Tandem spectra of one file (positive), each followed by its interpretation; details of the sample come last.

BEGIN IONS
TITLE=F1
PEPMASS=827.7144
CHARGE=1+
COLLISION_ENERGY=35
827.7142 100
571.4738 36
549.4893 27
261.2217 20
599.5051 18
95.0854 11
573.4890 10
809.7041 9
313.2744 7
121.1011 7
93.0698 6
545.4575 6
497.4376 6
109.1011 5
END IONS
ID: Likely formula C53H94O6 ([M+H]+, ion C53H95O6+). Likely class: Glycerolipids. (p = 0.96). Retention time: 606 s.
Peaks:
93.0698 = C7H9+
95.0854 = C7H11+
109.1011 = C8H13+
261.2217 = C18H29O+
313.2744 = C19H37O3+
545.4575 = C35H61O4+
549.4893 = C35H65O4+
571.4738 = C37H63O4+
573.4890 = C37H65O4+
599.5051 = C39H67O4+
809.7041 = C53H93O5+ (H2O lost)
827.7142 = precursor

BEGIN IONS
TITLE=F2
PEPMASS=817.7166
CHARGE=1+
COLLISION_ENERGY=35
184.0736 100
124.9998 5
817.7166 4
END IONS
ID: Lipid: SM 42:0;O2 (C47H97N2O6P, [M+H]+). Retention time: 593 s.
Peaks:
124.9998 = C2H6O4P+
184.0736 = C5H15NO4P+
817.7166 = precursor

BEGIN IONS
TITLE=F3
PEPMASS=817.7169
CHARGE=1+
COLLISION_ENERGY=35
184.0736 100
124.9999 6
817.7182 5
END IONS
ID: sphingomyelin; SM 42:0;O2; C47H97N2O6P; [M+H]+. Retention time: 590 s.
Peaks:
124.9999 = C2H6O4P+
184.0736 = C5H15NO4P+
817.7182 = precursor

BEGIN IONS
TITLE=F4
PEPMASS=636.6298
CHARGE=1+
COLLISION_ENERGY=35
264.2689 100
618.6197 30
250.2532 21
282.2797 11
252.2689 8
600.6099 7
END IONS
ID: Lipid: Cer 18:1;O2/23:0 (C41H81NO3, [M+H]+). Retention time: 615 s.
Peaks:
250.2532 = C17H32N+
252.2689 = C17H34N+
264.2689 = C18H34N+
282.2797 = C18H36NO+
600.6099 = C41H78NO+ (2 H2O lost)
618.6197 = C41H80NO2+ (H2O lost)

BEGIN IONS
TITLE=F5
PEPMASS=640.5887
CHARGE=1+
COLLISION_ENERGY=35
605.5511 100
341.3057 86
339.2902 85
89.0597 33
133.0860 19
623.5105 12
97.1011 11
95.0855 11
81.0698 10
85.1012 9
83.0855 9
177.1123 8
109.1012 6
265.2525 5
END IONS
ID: Level 3: DG 18:0_18:1 | C39H74O5 | [M+NH4]+. Retention time: 591 s.
Peaks:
81.0698 = C6H9+
83.0855 = C6H11+
85.1012 = C6H13+
95.0855 = C7H11+
97.1011 = C7H13+
109.1012 = C8H13+
265.2525 = C18H33O+
339.2902 = C21H39O3+
341.3057 = C21H41O3+
605.5511 = C39H73O4+ (H2O + NH3 lost)

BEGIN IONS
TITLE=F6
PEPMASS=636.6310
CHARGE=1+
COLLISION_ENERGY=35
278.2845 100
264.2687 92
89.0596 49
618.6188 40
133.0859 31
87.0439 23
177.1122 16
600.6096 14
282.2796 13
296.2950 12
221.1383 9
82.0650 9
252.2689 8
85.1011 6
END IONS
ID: Likely formula C41H81NO3 ([M+H]+, ion C41H82NO3+). Likely class: Sphingolipids. (p = 0.97). Retention time: 609 s.
Peaks:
82.0650 = C5H8N+
85.1011 = C6H13+
87.0439 = C4H7O2+
252.2689 = C17H34N+
264.2687 = C18H34N+
278.2845 = C19H36N+
282.2796 = C18H36NO+
296.2950 = C19H38NO+
600.6096 = C41H78NO+ (2 H2O lost)
618.6188 = C41H80NO2+ (H2O lost)

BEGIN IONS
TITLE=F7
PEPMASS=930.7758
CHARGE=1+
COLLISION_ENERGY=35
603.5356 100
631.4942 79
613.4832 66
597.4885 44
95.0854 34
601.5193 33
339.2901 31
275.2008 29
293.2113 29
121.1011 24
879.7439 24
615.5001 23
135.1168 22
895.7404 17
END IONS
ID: Best ion formula, uncertain: C57H104NO8+. Retention time: 617 s.
Peaks:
95.0854 = C7H11+
275.2008 = C18H27O2+
293.2113 = C18H29O3+
339.2901 = C21H39O3+
597.4885 = C39H65O4+
601.5193 = C39H69O4+
603.5356 = C39H71O4+
613.4832 = C39H65O5+
615.5001 = C39H67O5+
631.4942 = C39H67O6+
895.7404 = C57H99O7+ (H2O + NH3 lost)

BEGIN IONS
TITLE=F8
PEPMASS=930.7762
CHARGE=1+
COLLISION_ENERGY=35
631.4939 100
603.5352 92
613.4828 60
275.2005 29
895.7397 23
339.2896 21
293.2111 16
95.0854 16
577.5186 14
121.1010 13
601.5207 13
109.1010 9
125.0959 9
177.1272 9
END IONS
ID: Best ion formula, uncertain: C57H104NO8+. Retention time: 621 s.
Peaks:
95.0854 = C7H11+
109.1010 = C8H13+
125.0959 = C8H13O+
177.1272 = C12H17O+
275.2005 = C18H27O2+
293.2111 = C18H29O3+
339.2896 = C21H39O3+
577.5186 = C37H69O4+
601.5207 = C39H69O4+
603.5352 = C39H71O4+
613.4828 = C39H65O5+
631.4939 = C39H67O6+
895.7397 = C57H99O7+ (H2O + NH3 lost)

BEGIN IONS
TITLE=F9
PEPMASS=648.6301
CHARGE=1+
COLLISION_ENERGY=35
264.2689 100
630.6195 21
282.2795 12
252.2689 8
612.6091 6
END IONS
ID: Lipid: Cer 18:1;O2/24:1 (C42H81NO3, [M+H]+). Double-bond positions are not determined. Retention time: 596 s.
Peaks:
252.2689 = C17H34N+
264.2689 = C18H34N+
282.2795 = C18H36NO+
612.6091 = C42H78NO+ (2 H2O lost)
630.6195 = C42H80NO2+ (H2O lost)

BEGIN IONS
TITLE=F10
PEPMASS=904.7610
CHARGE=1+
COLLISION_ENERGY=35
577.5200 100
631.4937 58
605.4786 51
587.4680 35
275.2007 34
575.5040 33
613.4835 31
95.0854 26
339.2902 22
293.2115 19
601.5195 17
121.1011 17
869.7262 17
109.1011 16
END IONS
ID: Best ion formula, uncertain: C55H102NO8+. Retention time: 617 s.
Peaks:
95.0854 = C7H11+
109.1011 = C8H13+
275.2007 = C18H27O2+
293.2115 = C18H29O3+
339.2902 = C21H39O3+
575.5040 = C37H67O4+
577.5200 = C37H69O4+
587.4680 = C37H63O5+
601.5195 = C39H69O4+
605.4786 = C37H65O6+
631.4937 = C39H67O6+
869.7262 = C55H97O7+ (H2O + NH3 lost)

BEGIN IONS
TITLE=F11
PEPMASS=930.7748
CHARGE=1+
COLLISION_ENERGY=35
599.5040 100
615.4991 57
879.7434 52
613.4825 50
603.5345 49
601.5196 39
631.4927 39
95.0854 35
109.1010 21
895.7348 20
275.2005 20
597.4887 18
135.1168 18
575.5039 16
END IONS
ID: Best ion formula, uncertain: C57H104NO8+. Retention time: 595 s.
Peaks:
95.0854 = C7H11+
109.1010 = C8H13+
275.2005 = C18H27O2+
575.5039 = C37H67O4+
597.4887 = C39H65O4+
599.5040 = C39H67O4+
601.5196 = C39H69O4+
603.5345 = C39H71O4+
613.4825 = C39H65O5+
615.4991 = C39H67O5+
631.4927 = C39H67O6+
895.7348 = C57H99O7+ (H2O + NH3 lost)

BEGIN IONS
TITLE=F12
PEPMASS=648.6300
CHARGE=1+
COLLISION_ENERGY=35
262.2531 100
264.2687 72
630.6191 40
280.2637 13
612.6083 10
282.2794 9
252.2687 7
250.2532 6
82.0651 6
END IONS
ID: Fragments are those of a ceramide. Mass fits Cer 42:2;O2, C42H81NO3, as [M+H]+. Retention time: 600 s.
Peaks:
82.0651 = C5H8N+
250.2532 = C17H32N+
252.2687 = C17H34N+
262.2531 = C18H32N+
264.2687 = C18H34N+
280.2637 = C18H34NO+
282.2794 = C18H36NO+
612.6083 = C42H78NO+ (2 H2O lost)
630.6191 = C42H80NO2+ (H2O lost)

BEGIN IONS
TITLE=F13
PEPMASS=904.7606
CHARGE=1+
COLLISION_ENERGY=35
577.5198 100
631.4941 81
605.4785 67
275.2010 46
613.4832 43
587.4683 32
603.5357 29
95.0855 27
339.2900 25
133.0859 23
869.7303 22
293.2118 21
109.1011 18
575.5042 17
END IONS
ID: Best ion formula, uncertain: C55H102NO8+. Retention time: 620 s.
Peaks:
95.0855 = C7H11+
109.1011 = C8H13+
275.2010 = C18H27O2+
293.2118 = C18H29O3+
339.2900 = C21H39O3+
575.5042 = C37H67O4+
577.5198 = C37H69O4+
587.4683 = C37H63O5+
603.5357 = C39H71O4+
605.4785 = C37H65O6+
631.4941 = C39H67O6+

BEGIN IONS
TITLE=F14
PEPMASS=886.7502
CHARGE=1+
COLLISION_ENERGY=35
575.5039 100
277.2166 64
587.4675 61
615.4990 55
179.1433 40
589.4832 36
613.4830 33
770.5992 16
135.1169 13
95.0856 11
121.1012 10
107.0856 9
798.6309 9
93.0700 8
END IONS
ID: Best ion formula, uncertain: C55H100NO7+. Retention time: 616 s.
Peaks:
93.0700 = C7H9+
95.0856 = C7H11+
107.0856 = C8H11+
179.1433 = C12H19O+
277.2166 = C18H29O2+
575.5039 = C37H67O4+
587.4675 = C37H63O5+
589.4832 = C37H65O5+
613.4830 = C39H65O5+
615.4990 = C39H67O5+

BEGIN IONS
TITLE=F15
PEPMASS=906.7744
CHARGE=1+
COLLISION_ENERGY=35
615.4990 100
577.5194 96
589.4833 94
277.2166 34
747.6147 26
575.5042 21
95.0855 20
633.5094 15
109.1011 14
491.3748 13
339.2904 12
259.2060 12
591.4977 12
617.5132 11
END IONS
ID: Level 3: C55H100O8 | [M+NH4]+ | TG 52:3;O2 or isomer. Compound class: triacylglycerol. Retention time: 587 s.
Peaks:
259.2060 = C18H27O+
277.2166 = C18H29O2+
339.2904 = C21H39O3+
575.5042 = C37H67O4+
589.4833 = C37H65O5+
617.5132 = C39H69O5+
747.6147 = C46H83O7+

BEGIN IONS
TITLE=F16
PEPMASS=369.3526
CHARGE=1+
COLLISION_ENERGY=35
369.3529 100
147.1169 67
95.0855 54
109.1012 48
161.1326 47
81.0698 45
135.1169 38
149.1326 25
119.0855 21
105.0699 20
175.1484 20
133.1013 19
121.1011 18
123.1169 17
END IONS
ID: Composition C27H45+; not identified further. Likely class: Steroids and steroid derivatives. (p = 1.00). Retention time: 625 s.
Peaks:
81.0698 = C6H9+
95.0855 = C7H11+
105.0699 = C8H9+
109.1012 = C8H13+
119.0855 = C9H11+
123.1169 = C9H15+
147.1169 = C11H15+
149.1326 = C11H17+
161.1326 = C12H17+
175.1484 = C13H19+
369.3529 = precursor

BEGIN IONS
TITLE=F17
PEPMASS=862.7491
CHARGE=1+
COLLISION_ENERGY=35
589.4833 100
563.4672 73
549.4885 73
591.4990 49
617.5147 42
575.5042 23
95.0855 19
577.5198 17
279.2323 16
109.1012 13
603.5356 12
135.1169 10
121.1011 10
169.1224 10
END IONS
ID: Best ion formula, uncertain: C53H100NO7+. Retention time: 625 s.
Peaks:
95.0855 = C7H11+
109.1012 = C8H13+
169.1224 = C10H17O2+
279.2323 = C18H31O2+
549.4885 = C35H65O4+
563.4672 = C35H63O5+
575.5042 = C37H67O4+
577.5198 = C37H69O4+
589.4833 = C37H65O5+
591.4990 = C37H67O5+
603.5356 = C39H71O4+
617.5147 = C39H69O5+

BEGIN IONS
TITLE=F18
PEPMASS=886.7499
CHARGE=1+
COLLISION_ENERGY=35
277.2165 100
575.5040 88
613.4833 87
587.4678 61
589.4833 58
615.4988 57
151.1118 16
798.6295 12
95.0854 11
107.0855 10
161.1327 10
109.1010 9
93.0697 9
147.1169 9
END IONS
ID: Best ion formula, uncertain: C55H100NO7+. Retention time: 624 s.
Peaks:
93.0697 = C7H9+
95.0854 = C7H11+
107.0855 = C8H11+
109.1010 = C8H13+
147.1169 = C11H15+
151.1118 = C10H15O+
161.1327 = C12H17+
277.2165 = C18H29O2+
575.5040 = C37H67O4+
587.4678 = C37H63O5+
589.4833 = C37H65O5+
613.4833 = C39H65O5+
615.4988 = C39H67O5+

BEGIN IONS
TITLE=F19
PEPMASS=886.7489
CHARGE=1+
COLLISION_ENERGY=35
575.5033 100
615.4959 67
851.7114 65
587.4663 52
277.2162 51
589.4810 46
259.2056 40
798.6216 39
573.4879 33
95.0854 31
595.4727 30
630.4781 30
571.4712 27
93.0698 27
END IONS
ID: Composition C55H100NO7+; not identified further. Likely class: Glycerolipids. (p = 0.92). Retention time: 598 s.
Peaks:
93.0698 = C7H9+
95.0854 = C7H11+
259.2056 = C18H27O+
277.2162 = C18H29O2+
571.4712 = C37H63O4+
573.4879 = C37H65O4+
575.5033 = C37H67O4+
587.4663 = C37H63O5+
589.4810 = C37H65O5+
615.4959 = C39H67O5+
851.7114 = C55H95O6+ (H2O + NH3 lost)

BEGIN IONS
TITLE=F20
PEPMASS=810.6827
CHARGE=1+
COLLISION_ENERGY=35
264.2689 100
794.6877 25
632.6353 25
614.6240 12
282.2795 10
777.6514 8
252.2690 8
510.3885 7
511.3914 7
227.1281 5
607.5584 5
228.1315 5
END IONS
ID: Lipid: HexCer 18:1;O2/24:1 (C48H91NO8, [M+H]+). Double-bond positions are not determined. Retention time: 589 s.
Peaks:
227.1281 = C12H19O4+
252.2690 = C17H34N+
264.2689 = C18H34N+
282.2795 = C18H36NO+
614.6240 = C42H80NO+
632.6353 = C42H82NO2+

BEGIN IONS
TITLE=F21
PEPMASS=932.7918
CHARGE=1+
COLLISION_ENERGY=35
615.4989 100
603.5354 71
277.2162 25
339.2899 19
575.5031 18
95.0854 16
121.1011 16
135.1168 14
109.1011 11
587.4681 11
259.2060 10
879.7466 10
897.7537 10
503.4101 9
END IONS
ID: Best ion formula, uncertain: C57H106NO8+. Retention time: 598 s.
Peaks:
95.0854 = C7H11+
109.1011 = C8H13+
259.2060 = C18H27O+
277.2162 = C18H29O2+
339.2899 = C21H39O3+
503.4101 = C32H55O4+
575.5031 = C37H67O4+
587.4681 = C37H63O5+
603.5354 = C39H71O4+
615.4989 = C39H67O5+
879.7466 = C57H99O6+ (2 H2O + NH3 lost)
897.7537 = C57H101O7+ (H2O + NH3 lost)

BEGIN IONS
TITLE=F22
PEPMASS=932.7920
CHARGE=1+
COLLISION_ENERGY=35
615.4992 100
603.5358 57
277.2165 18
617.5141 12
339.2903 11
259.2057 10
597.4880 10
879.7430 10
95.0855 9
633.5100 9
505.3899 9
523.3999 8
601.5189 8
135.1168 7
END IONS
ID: Best ion formula, uncertain: C57H106NO8+. Retention time: 591 s.
Peaks:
95.0855 = C7H11+
259.2057 = C18H27O+
277.2165 = C18H29O2+
339.2903 = C21H39O3+
505.3899 = C31H53O5+
523.3999 = C31H55O6+
601.5189 = C39H69O4+
603.5358 = C39H71O4+
615.4992 = C39H67O5+
617.5141 = C39H69O5+
633.5100 = C39H69O6+
879.7430 = C57H99O6+ (2 H2O + NH3 lost)

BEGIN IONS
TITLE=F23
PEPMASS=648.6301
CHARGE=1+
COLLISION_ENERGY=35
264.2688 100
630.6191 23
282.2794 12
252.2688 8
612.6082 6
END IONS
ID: Level 3: Cer 18:1;O2/24:1 | C42H81NO3 | [M+H]+. Retention time: 590 s.
Peaks:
252.2688 = C17H34N+
264.2688 = C18H34N+
282.2794 = C18H36NO+
612.6082 = C42H78NO+ (2 H2O lost)
630.6191 = C42H80NO2+ (H2O lost)

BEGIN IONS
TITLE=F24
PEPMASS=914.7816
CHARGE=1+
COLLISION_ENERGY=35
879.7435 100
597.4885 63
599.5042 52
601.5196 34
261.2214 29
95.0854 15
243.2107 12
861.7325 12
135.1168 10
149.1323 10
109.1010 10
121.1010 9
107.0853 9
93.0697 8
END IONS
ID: Likely formula C57H100O7 ([M+NH4]+, ion C57H104NO7+). Likely class: Glycerolipids. (p = 0.96). Retention time: 606 s.
Peaks:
93.0697 = C7H9+
95.0854 = C7H11+
107.0853 = C8H11+
109.1010 = C8H13+
149.1323 = C11H17+
243.2107 = C18H27+
261.2214 = C18H29O+
597.4885 = C39H65O4+
599.5042 = C39H67O4+
601.5196 = C39H69O4+
861.7325 = C57H97O5+ (2 H2O + NH3 lost)
879.7435 = C57H99O6+ (H2O + NH3 lost)

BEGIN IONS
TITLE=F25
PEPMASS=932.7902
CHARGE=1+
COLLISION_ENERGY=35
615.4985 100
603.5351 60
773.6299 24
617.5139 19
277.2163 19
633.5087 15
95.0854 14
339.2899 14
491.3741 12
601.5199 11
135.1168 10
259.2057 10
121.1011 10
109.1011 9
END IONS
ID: Best ion formula, uncertain: C57H106NO8+. Retention time: 588 s.
Peaks:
95.0854 = C7H11+
109.1011 = C8H13+
259.2057 = C18H27O+
277.2163 = C18H29O2+
339.2899 = C21H39O3+
491.3741 = C30H51O5+
601.5199 = C39H69O4+
603.5351 = C39H71O4+
615.4985 = C39H67O5+
617.5139 = C39H69O5+
633.5087 = C39H69O6+
773.6299 = C48H85O7+

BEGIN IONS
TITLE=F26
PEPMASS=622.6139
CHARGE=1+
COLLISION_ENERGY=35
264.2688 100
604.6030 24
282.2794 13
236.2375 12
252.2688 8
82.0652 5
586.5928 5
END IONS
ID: ceramide; Cer 18:1;O2/22:0; C40H79NO3; [M+H]+. Retention time: 599 s.
Peaks:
82.0652 = C5H8N+
236.2375 = C16H30N+
252.2688 = C17H34N+
264.2688 = C18H34N+
282.2794 = C18H36NO+
586.5928 = C40H76NO+ (2 H2O lost)
604.6030 = C40H78NO2+ (H2O lost)

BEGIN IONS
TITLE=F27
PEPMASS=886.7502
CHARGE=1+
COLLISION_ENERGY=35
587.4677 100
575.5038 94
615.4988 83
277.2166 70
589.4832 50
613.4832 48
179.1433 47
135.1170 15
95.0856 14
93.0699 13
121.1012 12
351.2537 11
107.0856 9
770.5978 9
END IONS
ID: Best ion formula, uncertain: C55H100NO7+. Retention time: 613 s.
Peaks:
93.0699 = C7H9+
95.0856 = C7H11+
107.0856 = C8H11+
179.1433 = C12H19O+
277.2166 = C18H29O2+
351.2537 = C21H35O4+
575.5038 = C37H67O4+
587.4677 = C37H63O5+
589.4832 = C37H65O5+
613.4832 = C39H65O5+
615.4988 = C39H67O5+

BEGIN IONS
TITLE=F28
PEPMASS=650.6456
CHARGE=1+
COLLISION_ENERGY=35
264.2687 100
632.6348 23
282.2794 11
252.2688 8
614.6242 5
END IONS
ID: Level 3: Cer 18:1;O2/24:0 | C42H83NO3 | [M+H]+. Double-bond positions are not determined. Retention time: 626 s.
Peaks:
252.2688 = C17H34N+
264.2687 = C18H34N+
282.2794 = C18H36NO+
614.6242 = C42H80NO+ (2 H2O lost)
632.6348 = C42H82NO2+ (H2O lost)

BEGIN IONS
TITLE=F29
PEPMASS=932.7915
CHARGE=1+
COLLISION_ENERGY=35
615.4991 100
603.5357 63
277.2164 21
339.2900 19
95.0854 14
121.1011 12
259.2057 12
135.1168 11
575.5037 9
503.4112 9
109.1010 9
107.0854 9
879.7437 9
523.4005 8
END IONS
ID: Best ion formula, uncertain: C57H106NO8+. Retention time: 595 s.
Peaks:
95.0854 = C7H11+
107.0854 = C8H11+
109.1010 = C8H13+
259.2057 = C18H27O+
277.2164 = C18H29O2+
339.2900 = C21H39O3+
523.4005 = C31H55O6+
575.5037 = C37H67O4+
603.5357 = C39H71O4+
615.4991 = C39H67O5+
879.7437 = C57H99O6+ (2 H2O + NH3 lost)

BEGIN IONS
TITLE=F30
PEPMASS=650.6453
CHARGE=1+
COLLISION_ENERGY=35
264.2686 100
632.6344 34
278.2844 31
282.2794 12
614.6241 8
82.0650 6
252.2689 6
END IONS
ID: Cer 42:1;O2, C42H83NO3, [M+H]+; ceramide by its class-specific fragments. Retention time: 623 s.
Peaks:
82.0650 = C5H8N+
252.2689 = C17H34N+
264.2686 = C18H34N+
278.2844 = C19H36N+
282.2794 = C18H36NO+
614.6241 = C42H80NO+ (2 H2O lost)
632.6344 = C42H82NO2+ (H2O lost)

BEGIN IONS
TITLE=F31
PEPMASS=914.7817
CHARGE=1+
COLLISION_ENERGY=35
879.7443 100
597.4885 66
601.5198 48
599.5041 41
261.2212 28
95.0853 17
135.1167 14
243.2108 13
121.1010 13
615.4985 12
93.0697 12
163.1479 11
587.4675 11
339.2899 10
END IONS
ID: Likely formula C57H100O7 ([M+NH4]+, ion C57H104NO7+). Likely class: Glycerolipids. (p = 0.96). Retention time: 611 s.
Peaks:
93.0697 = C7H9+
95.0853 = C7H11+
163.1479 = C12H19+
243.2108 = C18H27+
261.2212 = C18H29O+
339.2899 = C21H39O3+
587.4675 = C37H63O5+
597.4885 = C39H65O4+
599.5041 = C39H67O4+
601.5198 = C39H69O4+
615.4985 = C39H67O5+
879.7443 = C57H99O6+ (H2O + NH3 lost)

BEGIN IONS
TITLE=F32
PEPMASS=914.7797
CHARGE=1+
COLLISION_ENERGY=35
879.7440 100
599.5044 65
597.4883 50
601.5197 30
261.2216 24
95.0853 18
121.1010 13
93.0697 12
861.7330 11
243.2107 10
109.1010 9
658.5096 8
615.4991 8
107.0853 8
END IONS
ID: Likely formula C57H100O7 ([M+NH4]+, ion C57H104NO7+). Likely class: Glycerolipids. (p = 0.95). Retention time: 603 s.
Peaks:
93.0697 = C7H9+
95.0853 = C7H11+
107.0853 = C8H11+
109.1010 = C8H13+
243.2107 = C18H27+
261.2216 = C18H29O+
597.4883 = C39H65O4+
599.5044 = C39H67O4+
601.5197 = C39H69O4+
615.4991 = C39H67O5+
861.7330 = C57H97O5+ (2 H2O + NH3 lost)
879.7440 = C57H99O6+ (H2O + NH3 lost)

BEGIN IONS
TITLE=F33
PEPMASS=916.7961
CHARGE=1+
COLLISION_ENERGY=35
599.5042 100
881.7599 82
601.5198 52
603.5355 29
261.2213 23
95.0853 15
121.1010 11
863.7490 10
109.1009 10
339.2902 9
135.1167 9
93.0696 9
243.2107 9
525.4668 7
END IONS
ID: Level 3: C57H102O7 | [M+NH4]+ | TG 54:4;O or isomer. (triacylglycerol). Retention time: 626 s.
Peaks:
243.2107 = C18H27+
261.2213 = C18H29O+
339.2902 = C21H39O3+
599.5042 = C39H67O4+
601.5198 = C39H69O4+
863.7490 = C57H99O5+ (2 H2O + NH3 lost)
881.7599 = C57H101O6+ (H2O + NH3 lost)

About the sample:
Species: Homo sapiens
MS platform: Obitrap ID-X Tribrid
Clinical group: deceased body donor
Material: tibial bone
Time: 2-10 days (fresh, pre-placement)
Method: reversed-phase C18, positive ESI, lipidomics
Decomposition stage: Fresh
Title: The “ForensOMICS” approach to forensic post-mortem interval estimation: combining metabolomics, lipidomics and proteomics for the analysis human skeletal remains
